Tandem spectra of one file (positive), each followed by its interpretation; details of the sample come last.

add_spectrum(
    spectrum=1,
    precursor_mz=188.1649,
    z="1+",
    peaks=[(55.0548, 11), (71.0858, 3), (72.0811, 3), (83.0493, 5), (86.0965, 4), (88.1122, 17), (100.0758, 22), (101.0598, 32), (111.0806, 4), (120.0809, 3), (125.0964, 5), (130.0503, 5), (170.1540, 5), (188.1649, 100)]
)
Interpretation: C10H22NO2+; most likely C10H21NO2 as [M+H]+. No structure assigned. Retention 1.4 min.
Assigned peaks: 55.0548: C4H7+ | 71.0858: C5H11+ | 72.0811: C4H10N+ | 83.0493: C5H7O+ | 86.0965: C5H12N+ | 88.1122: C5H14N+ | 100.0758: C5H10NO+ | 101.0598: C5H9O2+ | 111.0806: C7H11O+ | 125.0964: C8H13O+ | 170.1540: C10H20NO+ | 188.1649: C10H22NO2+ precursor
Possible structures for C10H21NO2 [M+H]+ (probability): 5-(3-methylbutylamino)pentanoic acid, CC(C)CCNCCCCC(=O)O 0.06 | 5-(pentylamino)pentanoic acid, CCCCCNCCCCC(=O)O 0.04 | none of these 0.90

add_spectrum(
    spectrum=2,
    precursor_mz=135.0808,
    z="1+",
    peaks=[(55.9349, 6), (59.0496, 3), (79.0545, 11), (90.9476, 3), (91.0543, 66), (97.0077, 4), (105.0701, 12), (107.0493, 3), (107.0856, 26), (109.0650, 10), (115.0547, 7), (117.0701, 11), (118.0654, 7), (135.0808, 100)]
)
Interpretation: The ion is C9H11O+. Retention 1.4 min.
Assigned peaks: 59.0496: C3H7O+ | 79.0545: C6H7+ | 91.0543: C7H7+ | 105.0701: C8H9+ | 107.0493: C7H7O+ | 107.0856: C8H11+ | 109.0650: C7H9O+ | 117.0701: C9H9+ | 135.0808: C9H11O+ precursor

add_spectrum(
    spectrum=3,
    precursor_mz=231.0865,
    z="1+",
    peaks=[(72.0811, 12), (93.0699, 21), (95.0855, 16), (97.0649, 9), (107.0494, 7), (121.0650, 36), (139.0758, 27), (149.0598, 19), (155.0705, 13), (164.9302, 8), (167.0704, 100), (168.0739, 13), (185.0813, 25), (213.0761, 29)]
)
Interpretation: C10H15O6+; most likely C10H14O6 as [M+H]+. No structure assigned. Retention 1.4 min.
Assigned peaks: 93.0699: C7H9+ | 95.0855: C7H11+ | 97.0649: C6H9O+ | 107.0494: C7H7O+ | 121.0650: C8H9O+ | 139.0758: C8H11O2+ | 149.0598: C9H9O2+ | 155.0705: C8H11O3+ | 167.0704: C9H11O3+ | 185.0813: C9H13O4+ | 213.0761: C10H13O5+

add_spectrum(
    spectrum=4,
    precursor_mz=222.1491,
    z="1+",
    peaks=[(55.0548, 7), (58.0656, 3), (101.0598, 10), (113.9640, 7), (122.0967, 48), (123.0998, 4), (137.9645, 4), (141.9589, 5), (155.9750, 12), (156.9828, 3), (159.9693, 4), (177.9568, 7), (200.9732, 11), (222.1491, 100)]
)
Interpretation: The ion is C13H20NO2+. Retention 1.6 min.
Assigned peaks: 55.0548: C4H7+ | 58.0656: C3H8N+ | 101.0598: C5H9O2+ | 122.0967: C8H12N+ | 222.1491: C13H20NO2+ precursor

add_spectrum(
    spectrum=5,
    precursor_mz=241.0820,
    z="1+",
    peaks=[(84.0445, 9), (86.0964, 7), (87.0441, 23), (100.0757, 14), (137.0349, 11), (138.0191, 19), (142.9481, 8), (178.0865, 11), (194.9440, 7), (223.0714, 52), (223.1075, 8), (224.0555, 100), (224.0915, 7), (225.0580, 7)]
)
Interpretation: C10H13N2O5+; most likely C10H12N2O5 as [M+H]+. No structure assigned. Retention 1.7 min.
Assigned peaks: 84.0445: C4H6NO+ | 87.0441: C4H7O2+ | 100.0757: C5H10NO+ | 137.0349: C6H5N2O2+ | 138.0191: C6H4NO3+ | 223.0714: C10H11N2O4+ | 224.0555: C10H10NO5+

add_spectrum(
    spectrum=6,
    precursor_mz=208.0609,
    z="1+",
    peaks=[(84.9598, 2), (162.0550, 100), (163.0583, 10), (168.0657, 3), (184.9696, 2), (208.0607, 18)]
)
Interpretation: C10H10NO4+; most likely C10H9NO4 as [M+H]+. No structure assigned. Retention 1.8 min.
Assigned peaks: 162.0550: C9H8NO2+ | 208.0607: C10H10NO4+ precursor

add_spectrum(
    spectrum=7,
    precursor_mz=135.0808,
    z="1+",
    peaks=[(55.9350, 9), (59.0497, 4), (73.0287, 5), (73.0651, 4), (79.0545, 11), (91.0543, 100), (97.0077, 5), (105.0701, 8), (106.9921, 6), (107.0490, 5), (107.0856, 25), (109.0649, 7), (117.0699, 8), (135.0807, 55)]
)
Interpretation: The ion is C9H11O+. Retention 1.9 min.
Assigned peaks: 59.0497: C3H7O+ | 79.0545: C6H7+ | 91.0543: C7H7+ | 105.0701: C8H9+ | 107.0490: C7H7O+ | 107.0856: C8H11+ | 109.0649: C7H9O+ | 117.0699: C9H9+ | 135.0807: C9H11O+ precursor

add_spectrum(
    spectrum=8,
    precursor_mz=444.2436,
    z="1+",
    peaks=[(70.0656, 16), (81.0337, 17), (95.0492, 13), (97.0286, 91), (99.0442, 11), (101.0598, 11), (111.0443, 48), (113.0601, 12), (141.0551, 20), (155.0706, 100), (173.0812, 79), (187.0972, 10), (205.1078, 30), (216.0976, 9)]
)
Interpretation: C18H38NO11+; most likely C18H34O11 as [M+NH4]+. No structure assigned. Retention 1.9 min.
Assigned peaks: 81.0337: C5H5O+ | 95.0492: C6H7O+ | 97.0286: C5H5O2+ | 99.0442: C5H7O2+ | 101.0598: C5H9O2+ | 111.0443: C6H7O2+ | 113.0601: C6H9O2+ | 141.0551: C7H9O3+ | 155.0706: C8H11O3+ | 173.0812: C8H13O4+ | 187.0972: C9H15O4+ | 205.1078: C9H17O5+
Possible structures for C18H34O11 [M+NH4]+ (probability): COCC1OC(OC2C(COC)OC(O)C(OC)C2OC)C(OC)C(OC)C1O 0.27 | COCC1OC(OC2C(CO)OC(O)C(OC)C2OC)C(OC)C(OC)C1OC 0.06 | none of these 0.67

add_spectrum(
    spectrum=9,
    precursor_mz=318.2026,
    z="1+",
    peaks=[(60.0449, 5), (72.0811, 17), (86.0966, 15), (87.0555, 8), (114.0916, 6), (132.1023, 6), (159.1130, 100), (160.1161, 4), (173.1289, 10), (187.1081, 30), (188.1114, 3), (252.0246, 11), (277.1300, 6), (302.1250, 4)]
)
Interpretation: C14H28N3O5+; most likely C14H27N3O5 as [M+H]+. No structure assigned. Retention 2.0 min.
Assigned peaks: 60.0449: C2H6NO+ | 72.0811: C4H10N+ | 86.0966: C5H12N+ | 87.0555: C3H7N2O+ | 114.0916: C6H12NO+ | 132.1023: C6H14NO2+ | 159.1130: C7H15N2O2+ | 173.1289: C8H17N2O2+ | 187.1081: C8H15N2O3+
Possible structures for C14H27N3O5 [M+H]+ (probability): Ser-Val-Leu, CC(C)CC(NC(=O)C(NC(=O)C(N)CO)C(C)C)C(=O)O 0.15 | Ser-Val-Ile, CCC(C)C(NC(=O)C(NC(=O)C(N)CO)C(C)C)C(=O)O 0.12 | none of these 0.73

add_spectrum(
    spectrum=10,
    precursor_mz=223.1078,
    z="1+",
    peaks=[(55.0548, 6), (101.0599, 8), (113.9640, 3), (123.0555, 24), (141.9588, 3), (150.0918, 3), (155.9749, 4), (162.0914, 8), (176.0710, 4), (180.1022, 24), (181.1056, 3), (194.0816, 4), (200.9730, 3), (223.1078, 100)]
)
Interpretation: The ion is C11H15N2O3+. Retention 2.0 min.
Assigned peaks: 55.0548: C4H7+ | 101.0599: C5H9O2+ | 123.0555: C6H7N2O+ | 150.0918: C9H12NO+ | 162.0914: C10H12NO+ | 176.0710: C10H10NO2+ | 180.1022: C10H14NO2+ | 194.0816: C10H12NO3+ | 223.1078: C11H15N2O3+ precursor

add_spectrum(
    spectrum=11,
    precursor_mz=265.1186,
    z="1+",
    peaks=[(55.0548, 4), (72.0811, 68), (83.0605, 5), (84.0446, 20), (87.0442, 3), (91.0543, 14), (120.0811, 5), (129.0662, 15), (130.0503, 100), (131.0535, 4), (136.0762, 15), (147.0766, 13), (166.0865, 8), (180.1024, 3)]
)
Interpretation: Level 3: C13H16N2O4 | [M+H]+ | Phenylacetylglutamine or isomer | NC(=O)CCC(NC(=O)Cc1ccccc1)C(=O)O. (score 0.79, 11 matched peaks). Retention 2.0 min.
Assigned peaks: 83.0605: C4H7N2+ | 84.0446: C4H6NO+ | 91.0543: C7H7+ | 129.0662: C5H9N2O2+ | 130.0503: C5H8NO3+ | 136.0762: C8H10NO+ | 147.0766: C5H11N2O3+

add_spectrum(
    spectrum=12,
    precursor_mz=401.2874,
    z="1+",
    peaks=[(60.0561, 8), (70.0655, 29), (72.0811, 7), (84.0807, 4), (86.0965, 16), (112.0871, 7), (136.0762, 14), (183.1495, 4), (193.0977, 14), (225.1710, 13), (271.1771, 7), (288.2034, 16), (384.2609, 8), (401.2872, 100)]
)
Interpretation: C18H37N6O4+; most likely C18H36N6O4 as [M+H]+. No structure assigned. Class: Polypeptides. Retention 2.0 min.
Assigned peaks: 70.0655: C4H8N+ | 72.0811: C4H10N+ | 84.0807: C5H10N+ | 86.0965: C5H12N+ | 112.0871: C5H10N3+ | 136.0762: C8H10NO+ | 183.1495: C10H19N2O+ | 193.0977: C10H13N2O2+ | 225.1710: C11H21N4O+ | 271.1771: C12H23N4O3+ | 288.2034: C12H26N5O3+ | 384.2609: C18H34N5O4+ | 401.2872: C18H37N6O4+ precursor

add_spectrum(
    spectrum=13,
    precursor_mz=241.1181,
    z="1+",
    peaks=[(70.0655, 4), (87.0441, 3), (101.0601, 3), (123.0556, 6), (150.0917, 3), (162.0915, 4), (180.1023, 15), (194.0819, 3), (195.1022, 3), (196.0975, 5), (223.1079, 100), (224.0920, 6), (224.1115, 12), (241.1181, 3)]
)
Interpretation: The ion is C11H17N2O4+. Retention 2.0 min.
Assigned peaks: 123.0556: C6H7N2O+ | 180.1023: C10H14NO2+ | 196.0975: C10H14NO3+ | 223.1079: C11H15N2O3+ | 224.0920: C11H14NO4+ | 241.1181: C11H17N2O4+ precursor

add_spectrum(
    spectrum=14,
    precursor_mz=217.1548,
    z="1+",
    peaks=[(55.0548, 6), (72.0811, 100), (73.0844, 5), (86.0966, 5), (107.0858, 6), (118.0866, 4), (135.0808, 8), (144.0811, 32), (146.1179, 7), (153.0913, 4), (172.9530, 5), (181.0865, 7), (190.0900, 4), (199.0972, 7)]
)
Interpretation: C10H21N2O3+; most likely C10H20N2O3 as [M+H]+. No structure assigned. Class: Carboxylic acids and derivatives. Retention 2.0 min.
Assigned peaks: 55.0548: C4H7+ | 72.0811: C4H10N+ | 86.0966: C5H12N+ | 107.0858: C8H11+ | 118.0866: C5H12NO2+ | 135.0808: C9H11O+ | 146.1179: C7H16NO2+ | 153.0913: C9H13O2+

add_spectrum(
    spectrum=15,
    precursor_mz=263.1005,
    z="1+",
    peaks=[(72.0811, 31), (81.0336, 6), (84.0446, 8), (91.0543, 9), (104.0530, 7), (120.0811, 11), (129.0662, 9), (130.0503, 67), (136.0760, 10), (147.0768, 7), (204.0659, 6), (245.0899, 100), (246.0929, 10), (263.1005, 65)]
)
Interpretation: The ion is C11H16N2NaO4+. Another ion of the same compound would help confirm this. Retention 2.0 min.
Assigned peaks: 72.0811: C4H10N+ | 81.0336: C5H5O+ | 84.0446: C4H6NO+ | 91.0543: C7H7+ | 120.0811: C8H10N+ | 129.0662: C5H9N2O2+ | 130.0503: C5H8NO3+ | 136.0760: C8H10NO+ | 147.0768: C5H11N2O3+ | 204.0659: C11H10NO3+ | 245.0899: C11H14N2NaO3+ | 263.1005: C11H16N2NaO4+ precursor

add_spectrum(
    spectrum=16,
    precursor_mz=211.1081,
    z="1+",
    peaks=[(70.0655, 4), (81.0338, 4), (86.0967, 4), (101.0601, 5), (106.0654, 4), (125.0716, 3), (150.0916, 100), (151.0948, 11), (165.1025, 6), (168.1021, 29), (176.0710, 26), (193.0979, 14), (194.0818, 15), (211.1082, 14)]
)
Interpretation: The ion is C10H15N2O3+. Retention 2.1 min.
Assigned peaks: 86.0967: C5H12N+ | 101.0601: C5H9O2+ | 106.0654: C7H8N+ | 150.0916: C9H12NO+ | 165.1025: C9H13N2O+ | 168.1021: C9H14NO2+ | 176.0710: C10H10NO2+ | 193.0979: C10H13N2O2+ | 194.0818: C10H12NO3+ | 211.1082: C10H15N2O3+ precursor

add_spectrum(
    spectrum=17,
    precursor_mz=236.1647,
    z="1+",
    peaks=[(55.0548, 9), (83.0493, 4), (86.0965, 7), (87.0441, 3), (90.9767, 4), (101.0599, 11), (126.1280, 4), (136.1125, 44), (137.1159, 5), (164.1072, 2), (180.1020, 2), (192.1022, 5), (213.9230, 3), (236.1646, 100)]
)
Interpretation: The ion is C14H22NO2+. Retention 2.2 min.
Assigned peaks: 55.0548: C4H7+ | 83.0493: C5H7O+ | 86.0965: C5H12N+ | 87.0441: C4H7O2+ | 101.0599: C5H9O2+ | 126.1280: C8H16N+ | 136.1125: C9H14N+ | 164.1072: C10H14NO+ | 180.1020: C10H14NO2+ | 192.1022: C11H14NO2+ | 236.1646: C14H22NO2+ precursor

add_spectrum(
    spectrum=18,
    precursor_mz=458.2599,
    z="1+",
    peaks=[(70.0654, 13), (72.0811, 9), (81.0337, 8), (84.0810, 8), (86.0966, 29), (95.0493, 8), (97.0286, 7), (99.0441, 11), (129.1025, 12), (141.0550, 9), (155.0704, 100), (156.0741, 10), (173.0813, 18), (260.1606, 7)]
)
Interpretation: The ion is C19H40NO11+. Retention 2.2 min.
Assigned peaks: 81.0337: C5H5O+ | 95.0493: C6H7O+ | 97.0286: C5H5O2+ | 99.0441: C5H7O2+ | 141.0550: C7H9O3+ | 155.0704: C8H11O3+ | 173.0813: C8H13O4+

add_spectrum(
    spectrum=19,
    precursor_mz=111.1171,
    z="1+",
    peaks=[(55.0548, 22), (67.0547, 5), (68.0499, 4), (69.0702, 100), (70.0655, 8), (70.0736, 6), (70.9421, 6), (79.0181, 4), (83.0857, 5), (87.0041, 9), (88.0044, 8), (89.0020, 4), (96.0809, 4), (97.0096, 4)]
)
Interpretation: The ion is C8H15+. Retention 2.2 min.
Assigned peaks: 55.0548: C4H7+ | 67.0547: C5H7+ | 69.0702: C5H9+ | 83.0857: C6H11+

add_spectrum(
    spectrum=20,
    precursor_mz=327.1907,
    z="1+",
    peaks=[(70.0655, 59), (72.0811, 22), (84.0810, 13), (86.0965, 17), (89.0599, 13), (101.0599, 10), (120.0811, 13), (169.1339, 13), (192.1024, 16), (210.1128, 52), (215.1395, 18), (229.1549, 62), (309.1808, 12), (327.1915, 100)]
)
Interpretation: C16H27N2O5+; most likely C16H26N2O5 as [M+H]+. No structure assigned. Class: Carboxylic acids and derivatives. Retention 2.3 min.
Assigned peaks: 70.0655: C4H8N+ | 72.0811: C4H10N+ | 84.0810: C5H10N+ | 86.0965: C5H12N+ | 89.0599: C4H9O2+ | 101.0599: C5H9O2+ | 120.0811: C8H10N+ | 169.1339: C9H17N2O+ | 192.1024: C11H14NO2+ | 210.1128: C11H16NO3+ | 215.1395: C10H19N2O3+ | 229.1549: C11H21N2O3+ | 309.1808: C16H25N2O4+ | 327.1915: C16H27N2O5+ precursor

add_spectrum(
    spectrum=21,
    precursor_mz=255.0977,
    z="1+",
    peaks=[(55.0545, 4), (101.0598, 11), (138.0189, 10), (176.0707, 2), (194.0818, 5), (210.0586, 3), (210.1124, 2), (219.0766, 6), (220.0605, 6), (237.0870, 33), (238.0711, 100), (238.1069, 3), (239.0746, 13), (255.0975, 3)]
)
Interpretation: The ion is C11H15N2O5+. Retention 2.3 min.
Assigned peaks: 55.0545: C4H7+ | 101.0598: C5H9O2+ | 138.0189: C6H4NO3+ | 194.0818: C10H12NO3+ | 219.0766: C11H11N2O3+ | 220.0605: C11H10NO4+ | 237.0870: C11H13N2O4+ | 238.0711: C11H12NO5+ | 255.0975: C11H15N2O5+ precursor

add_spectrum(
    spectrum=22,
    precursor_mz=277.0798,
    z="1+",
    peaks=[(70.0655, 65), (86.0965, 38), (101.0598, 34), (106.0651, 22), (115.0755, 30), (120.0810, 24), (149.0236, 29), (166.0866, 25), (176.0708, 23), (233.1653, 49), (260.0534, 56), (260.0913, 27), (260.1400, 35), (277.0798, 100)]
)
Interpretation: The ion is C11H14N2NaO5+. Another ion of the same compound would help confirm this. Retention 2.3 min.
Assigned peaks: 70.0655: C4H8N+ | 86.0965: C5H12N+ | 101.0598: C5H9O2+ | 106.0651: C7H8N+ | 115.0755: C6H11O2+ | 120.0810: C8H10N+ | 149.0236: C8H5O3+ | 166.0866: C9H12NO2+ | 176.0708: C10H10NO2+ | 260.0534: C11H11NNaO5+ | 277.0798: C11H14N2NaO5+ precursor

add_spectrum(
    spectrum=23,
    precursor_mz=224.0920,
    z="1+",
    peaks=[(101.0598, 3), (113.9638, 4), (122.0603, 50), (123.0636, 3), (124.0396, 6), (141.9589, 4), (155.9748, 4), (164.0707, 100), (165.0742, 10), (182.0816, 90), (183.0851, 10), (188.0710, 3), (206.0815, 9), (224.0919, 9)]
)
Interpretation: The ion is C11H14NO4+. Retention 2.3 min.
Assigned peaks: 122.0603: C7H8NO+ | 124.0396: C6H6NO2+ | 164.0707: C9H10NO2+ | 182.0816: C9H12NO3+ | 206.0815: C11H12NO3+ | 224.0919: C11H14NO4+ precursor

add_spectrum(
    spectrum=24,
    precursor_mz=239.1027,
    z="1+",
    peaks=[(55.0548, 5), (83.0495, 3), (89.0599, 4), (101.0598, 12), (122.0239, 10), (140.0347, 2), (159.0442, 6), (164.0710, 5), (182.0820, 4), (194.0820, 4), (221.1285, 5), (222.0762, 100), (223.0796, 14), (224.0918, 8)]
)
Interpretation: The ion is C11H15N2O4+. Retention 2.3 min.
Assigned peaks: 55.0548: C4H7+ | 89.0599: C4H9O2+ | 101.0598: C5H9O2+ | 122.0239: C6H4NO2+ | 159.0442: C10H7O2+ | 164.0710: C9H10NO2+ | 182.0820: C9H12NO3+ | 222.0762: C11H12NO4+

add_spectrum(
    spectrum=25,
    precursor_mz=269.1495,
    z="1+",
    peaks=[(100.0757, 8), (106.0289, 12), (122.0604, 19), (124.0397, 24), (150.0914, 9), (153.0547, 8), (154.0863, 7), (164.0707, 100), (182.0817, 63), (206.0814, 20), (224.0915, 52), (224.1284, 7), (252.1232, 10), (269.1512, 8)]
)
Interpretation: The ion is C13H21N2O4+. Retention 2.3 min.
Assigned peaks: 100.0757: C5H10NO+ | 106.0289: C6H4NO+ | 122.0604: C7H8NO+ | 124.0397: C6H6NO2+ | 150.0914: C9H12NO+ | 153.0547: C8H9O3+ | 154.0863: C8H12NO2+ | 164.0707: C9H10NO2+ | 182.0817: C9H12NO3+ | 206.0814: C11H12NO3+ | 224.0915: C11H14NO4+ | 224.1284: C12H18NO3+ | 252.1232: C13H18NO4+ | 269.1512: C13H21N2O4+ precursor

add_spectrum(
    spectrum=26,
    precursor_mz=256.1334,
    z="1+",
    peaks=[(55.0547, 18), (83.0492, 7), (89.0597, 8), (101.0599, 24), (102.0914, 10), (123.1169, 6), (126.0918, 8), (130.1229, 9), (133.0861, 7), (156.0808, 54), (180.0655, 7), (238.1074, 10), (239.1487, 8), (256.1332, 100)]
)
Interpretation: C16H18NO2+; most likely C16H18NO2 as [M]+. No structure assigned. Retention 2.4 min.
Assigned peaks: 55.0547: C4H7+ | 83.0492: C5H7O+ | 101.0599: C5H9O2+ | 102.0914: C5H12NO+ | 126.0918: C7H12NO+ | 156.0808: C11H10N+ | 256.1332: C16H18NO2+ precursor
Possible structures for C16H18NO2 [M]+ (probability): O=C(O)CCCC[n+]1ccc(-c2ccccc2)cc1 (in silico) 0.20 | none of these 0.80

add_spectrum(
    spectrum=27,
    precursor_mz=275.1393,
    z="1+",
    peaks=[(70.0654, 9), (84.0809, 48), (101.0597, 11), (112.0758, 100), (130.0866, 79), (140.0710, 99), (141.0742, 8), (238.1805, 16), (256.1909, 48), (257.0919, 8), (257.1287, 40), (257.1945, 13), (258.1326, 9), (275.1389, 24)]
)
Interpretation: C15H19N2O3+; most likely C15H18N2O3 as [M+H]+. No structure assigned. Retention 2.4 min.
Assigned peaks: 70.0654: C4H8N+ | 84.0809: C5H10N+ | 101.0597: C5H9O2+ | 112.0758: C6H10NO+ | 130.0866: C6H12NO2+ | 140.0710: C7H10NO2+ | 257.1287: C15H17N2O2+ | 275.1389: C15H19N2O3+ precursor
Possible structures for C15H18N2O3 [M+H]+ (probability): O=C(O)CCCCNCC(=O)c1c[nH]c2ccccc12 (in silico) 0.10 | none of these 0.90

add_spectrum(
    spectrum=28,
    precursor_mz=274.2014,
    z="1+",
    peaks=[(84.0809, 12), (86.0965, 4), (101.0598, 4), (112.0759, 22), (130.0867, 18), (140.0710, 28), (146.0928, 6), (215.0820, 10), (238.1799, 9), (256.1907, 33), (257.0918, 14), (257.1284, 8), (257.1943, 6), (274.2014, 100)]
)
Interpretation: C14H28NO4+; most likely C14H27NO4 as [M+H]+. No structure assigned. Retention 2.4 min.
Assigned peaks: 84.0809: C5H10N+ | 86.0965: C5H12N+ | 101.0598: C5H9O2+ | 112.0759: C6H10NO+ | 130.0867: C6H12NO2+ | 140.0710: C7H10NO2+ | 238.1799: C14H24NO2+ | 256.1907: C14H26NO3+ | 274.2014: C14H28NO4+ precursor

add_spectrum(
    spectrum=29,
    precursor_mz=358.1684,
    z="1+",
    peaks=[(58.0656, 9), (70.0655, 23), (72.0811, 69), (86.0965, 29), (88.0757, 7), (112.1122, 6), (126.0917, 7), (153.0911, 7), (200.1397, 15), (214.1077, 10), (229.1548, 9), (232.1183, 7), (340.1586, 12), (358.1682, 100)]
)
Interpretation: The ion is best explained as C17H28NO5S+. Retention 2.5 min.
Assigned peaks: 58.0656: C3H8N+ | 70.0655: C4H8N+ | 72.0811: C4H10N+ | 86.0965: C5H12N+ | 88.0757: C4H10NO+ | 112.1122: C7H14N+ | 126.0917: C7H12NO+ | 153.0911: C9H13O2+ | 214.1077: C10H16NO4+ | 232.1183: C10H18NO5+ | 340.1586: C17H26NO4S+ | 358.1682: C17H28NO5S+ precursor

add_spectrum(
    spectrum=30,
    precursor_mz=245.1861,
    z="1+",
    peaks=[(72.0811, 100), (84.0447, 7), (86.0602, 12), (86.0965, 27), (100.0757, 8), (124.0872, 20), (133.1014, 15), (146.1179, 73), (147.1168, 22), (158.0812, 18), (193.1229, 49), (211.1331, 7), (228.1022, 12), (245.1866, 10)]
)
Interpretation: C12H25N2O3+; most likely C12H24N2O3 as [M+H]+. No structure assigned. Retention 2.5 min.
Assigned peaks: 72.0811: C4H10N+ | 84.0447: C4H6NO+ | 86.0602: C4H8NO+ | 86.0965: C5H12N+ | 100.0757: C5H10NO+ | 133.1014: C10H13+ | 146.1179: C7H16NO2+ | 147.1168: C11H15+ | 158.0812: C7H12NO3+ | 245.1866: C12H25N2O3+ precursor
Possible structures for C12H24N2O3 [M+H]+ (probability): COC(=O)C(CC(C)C)NC(=O)C(N)C(C)C 0.17 | none of these 0.83

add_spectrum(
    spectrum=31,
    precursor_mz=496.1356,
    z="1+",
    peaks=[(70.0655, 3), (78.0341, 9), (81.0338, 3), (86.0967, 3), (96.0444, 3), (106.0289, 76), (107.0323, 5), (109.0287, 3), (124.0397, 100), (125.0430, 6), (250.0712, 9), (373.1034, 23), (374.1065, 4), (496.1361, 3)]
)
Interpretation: C24H22N3O9+; most likely C24H21N3O9 as [M+H]+. No structure assigned. Retention 2.6 min.
Assigned peaks: 78.0341: C5H4N+ | 106.0289: C6H4NO+ | 124.0397: C6H6NO2+ | 250.0712: C12H12NO5+ | 373.1034: C18H17N2O7+ | 496.1361: C24H22N3O9+ precursor
Possible structures for C24H21N3O9 [M+H]+ (probability): O=C(OC1C(O)C(O)C(O)C(OC(=O)c2cccnc2)C1OC(=O)c1cccnc1)c1cccnc1 0.17 | O=C(OC1C(O)C(O)C(OC(=O)c2cccnc2)C(OC(=O)c2cccnc2)C1O)c1cccnc1 0.17 | O=C(OCC1OC(OC(=O)c2cccnc2)C(O)C(OC(=O)c2cccnc2)C1O)c1cccnc1 0.16 | none of these 0.50

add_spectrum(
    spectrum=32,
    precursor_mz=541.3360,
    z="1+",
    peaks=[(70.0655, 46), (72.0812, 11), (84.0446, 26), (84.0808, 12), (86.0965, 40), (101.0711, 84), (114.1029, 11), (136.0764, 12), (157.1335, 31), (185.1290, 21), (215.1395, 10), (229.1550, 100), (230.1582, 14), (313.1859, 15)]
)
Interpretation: C25H45N6O7+; most likely C25H44N6O7 as [M+H]+. No structure assigned. Retention 2.6 min.
Assigned peaks: 70.0655: C4H8N+ | 72.0812: C4H10N+ | 84.0446: C4H6NO+ | 84.0808: C5H10N+ | 86.0965: C5H12N+ | 101.0711: C4H9N2O+ | 114.1029: C5H12N3+ | 136.0764: C8H10NO+ | 157.1335: C8H17N2O+ | 185.1290: C9H17N2O2+ | 215.1395: C10H19N2O3+ | 229.1550: C11H21N2O3+

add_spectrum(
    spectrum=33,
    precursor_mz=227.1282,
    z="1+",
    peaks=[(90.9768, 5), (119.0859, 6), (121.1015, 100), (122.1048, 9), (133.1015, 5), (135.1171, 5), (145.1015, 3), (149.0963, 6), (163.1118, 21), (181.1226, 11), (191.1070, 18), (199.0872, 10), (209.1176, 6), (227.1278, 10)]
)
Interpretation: The ion is C12H19O4+. Retention 2.6 min.
Assigned peaks: 119.0859: C9H11+ | 121.1015: C9H13+ | 133.1015: C10H13+ | 135.1171: C10H15+ | 149.0963: C10H13O+ | 163.1118: C11H15O+ | 181.1226: C11H17O2+ | 191.1070: C12H15O2+ | 209.1176: C12H17O3+ | 227.1278: C12H19O4+ precursor
